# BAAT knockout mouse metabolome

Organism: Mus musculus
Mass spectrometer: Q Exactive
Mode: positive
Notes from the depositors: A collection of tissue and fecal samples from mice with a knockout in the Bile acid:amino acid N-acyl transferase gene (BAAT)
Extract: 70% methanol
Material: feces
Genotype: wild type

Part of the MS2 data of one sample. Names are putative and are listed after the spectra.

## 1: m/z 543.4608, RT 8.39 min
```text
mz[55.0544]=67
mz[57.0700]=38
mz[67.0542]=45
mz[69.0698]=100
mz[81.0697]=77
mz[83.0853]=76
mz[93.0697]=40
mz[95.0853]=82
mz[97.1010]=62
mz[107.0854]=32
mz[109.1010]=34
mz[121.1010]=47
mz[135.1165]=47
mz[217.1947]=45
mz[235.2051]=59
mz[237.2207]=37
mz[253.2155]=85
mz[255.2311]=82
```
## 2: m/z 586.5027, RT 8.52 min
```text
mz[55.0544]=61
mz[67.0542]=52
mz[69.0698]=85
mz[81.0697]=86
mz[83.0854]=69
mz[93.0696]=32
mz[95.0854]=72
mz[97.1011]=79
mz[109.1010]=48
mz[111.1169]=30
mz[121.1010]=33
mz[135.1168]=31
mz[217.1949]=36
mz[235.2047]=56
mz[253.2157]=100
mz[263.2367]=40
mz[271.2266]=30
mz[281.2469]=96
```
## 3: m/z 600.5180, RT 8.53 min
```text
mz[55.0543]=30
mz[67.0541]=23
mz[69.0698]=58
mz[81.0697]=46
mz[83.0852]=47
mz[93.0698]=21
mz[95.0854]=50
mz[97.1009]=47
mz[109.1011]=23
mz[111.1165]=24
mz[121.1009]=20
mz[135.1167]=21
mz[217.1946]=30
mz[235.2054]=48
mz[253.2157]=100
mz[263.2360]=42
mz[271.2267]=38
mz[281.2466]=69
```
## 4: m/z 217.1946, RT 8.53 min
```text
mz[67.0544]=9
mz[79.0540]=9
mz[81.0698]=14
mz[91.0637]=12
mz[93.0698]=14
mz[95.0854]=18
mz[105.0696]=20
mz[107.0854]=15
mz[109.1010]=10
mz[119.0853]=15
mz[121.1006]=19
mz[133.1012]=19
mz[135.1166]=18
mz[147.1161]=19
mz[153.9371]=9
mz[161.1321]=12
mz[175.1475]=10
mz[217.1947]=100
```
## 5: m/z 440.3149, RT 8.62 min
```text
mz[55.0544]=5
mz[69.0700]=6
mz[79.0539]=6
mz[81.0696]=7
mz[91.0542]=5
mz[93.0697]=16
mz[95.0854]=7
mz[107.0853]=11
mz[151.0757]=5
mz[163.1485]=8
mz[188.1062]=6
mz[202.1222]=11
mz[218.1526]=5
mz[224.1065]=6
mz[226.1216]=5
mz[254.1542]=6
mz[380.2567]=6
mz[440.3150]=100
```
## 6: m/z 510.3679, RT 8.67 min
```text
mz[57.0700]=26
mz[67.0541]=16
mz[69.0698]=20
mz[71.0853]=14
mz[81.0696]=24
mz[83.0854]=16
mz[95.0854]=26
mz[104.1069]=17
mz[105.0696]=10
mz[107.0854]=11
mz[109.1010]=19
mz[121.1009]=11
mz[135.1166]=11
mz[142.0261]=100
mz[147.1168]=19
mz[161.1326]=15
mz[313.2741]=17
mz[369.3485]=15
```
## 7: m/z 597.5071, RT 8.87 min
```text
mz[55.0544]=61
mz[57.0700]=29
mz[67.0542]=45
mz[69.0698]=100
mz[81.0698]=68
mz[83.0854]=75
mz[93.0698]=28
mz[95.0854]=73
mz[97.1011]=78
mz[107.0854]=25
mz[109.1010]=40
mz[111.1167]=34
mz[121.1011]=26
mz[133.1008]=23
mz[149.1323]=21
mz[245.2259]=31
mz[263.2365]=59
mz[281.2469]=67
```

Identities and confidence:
1 (543.4608): Level 4: C32H62O6 | [M+H]+.
Fragment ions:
  255.2311 C16H31O2+
  253.2155 C16H29O2+
  237.2207 C16H29O+
  235.2051 C16H27O+
  217.1947 C16H25+
  135.1165 C10H15+
  109.1010 C8H13+
  107.0854 C8H11+
  97.1010 C7H13+
  95.0853 C7H11+
  93.0697 C7H9+
  83.0853 C6H11+
  81.0697 C6H9+
  69.0698 C5H9+
  67.0542 C5H7+
  57.0700 C4H9+
  55.0544 C4H7+
2 (586.5027): Ion C34H68NO6+, likely [M+NH4]+ of C34H64O6; structure open.
Fragment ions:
  281.2469 C18H33O2+
  271.2266 C16H31O3+
  263.2367 C18H31O+
  253.2157 C16H29O2+
  235.2047 C16H27O+
  217.1949 C16H25+
  135.1168 C10H15+
  111.1169 C8H15+
  109.1010 C8H13+
  97.1011 C7H13+
  95.0854 C7H11+
  93.0696 C7H9+
  83.0854 C6H11+
  81.0697 C6H9+
  69.0698 C5H9+
  67.0542 C5H7+
  55.0544 C4H7+
3 (600.5180): Ion C35H70NO6+, likely [M+NH4]+ of C35H66O6; structure open.
Fragment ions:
  281.2466 C18H33O2+
  271.2267 C16H31O3+
  263.2360 C18H31O+
  253.2157 C16H29O2+
  235.2054 C16H27O+
  217.1946 C16H25+
  135.1167 C10H15+
  111.1165 C8H15+
  109.1011 C8H13+
  97.1009 C7H13+
  95.0854 C7H11+
  93.0698 C7H9+
  83.0852 C6H11+
  81.0697 C6H9+
  69.0698 C5H9+
  67.0541 C5H7+
  55.0543 C4H7+
4 (217.1946): Ion formula C16H25+; adduct and structure open.
Fragment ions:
  217.1947 C16H25+ (precursor)
  175.1475 C13H19+ (loss of C3H6)
  161.1321 C12H17+ (loss of C4H8)
  147.1161 C11H15+ (loss of C5H10)
  135.1166 C10H15+ (loss of C6H10)
  133.1012 C10H13+ (loss of C6H12)
  119.0853 C9H11+ (loss of C7H14)
  109.1010 C8H13+ (loss of C8H12)
  107.0854 C8H11+ (loss of C8H14)
  105.0696 C8H9+ (loss of C8H16)
  95.0854 C7H11+ (loss of C9H14)
  93.0698 C7H9+ (loss of C9H16)
  81.0698 C6H9+ (loss of C10H16)
  79.0540 C6H7+ (loss of C10H18)
  67.0544 C5H7+ (loss of C11H18)
5 (440.3149): Ion formula C28H42NO3+; adduct and structure open. (p = 0.99).
Fragment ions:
  440.3150 C28H42NO3+ (precursor)
  380.2567 C25H34NO2+ (loss of C3H8O)
  254.1542 C17H20NO+ (loss of C11H22O2)
  226.1216 C15H16NO+
  224.1065 C15H14NO+
  218.1526 C14H20NO+
  202.1222 C13H16NO+
  188.1062 C12H14NO+
  163.1485 C12H19+
  151.0757 C9H11O2+
  107.0853 C8H11+
  95.0854 C7H11+
  93.0697 C7H9+
  91.0542 C7H7+
  81.0696 C6H9+
  79.0539 C6H7+
  69.0700 C5H9+
  55.0544 C4H7+
6 (510.3679): [M+H]+ of C29H52NO4P; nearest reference C12=CCC3C(CCC4(C)C(C(C)CCCC(C)C)CCC34)C1(C)CCC(OP(=O)(O)OCCN)C2, or a close isomer.
Fragment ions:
  161.1326 C12H17+
  147.1168 C11H15+
  142.0261 C2H9NO4P+
  135.1166 C10H15+
  109.1010 C8H13+
  107.0854 C8H11+
  105.0696 C8H9+
  95.0854 C7H11+
  83.0854 C6H11+
  81.0696 C6H9+
  71.0853 C5H11+
  69.0698 C5H9+
  67.0541 C5H7+
7 (597.5071): Ion formula C36H69O6+; adduct and structure open.
Fragment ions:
  281.2469 C18H33O2+
  263.2365 C18H31O+
  245.2259 C18H29+
  149.1323 C11H17+
  133.1008 C10H13+
  111.1167 C8H15+
  109.1010 C8H13+
  107.0854 C8H11+
  97.1011 C7H13+
  95.0854 C7H11+
  93.0698 C7H9+
  83.0854 C6H11+
  81.0698 C6H9+
  69.0698 C5H9+
  67.0542 C5H7+
  57.0700 C4H9+
  55.0544 C4H7+
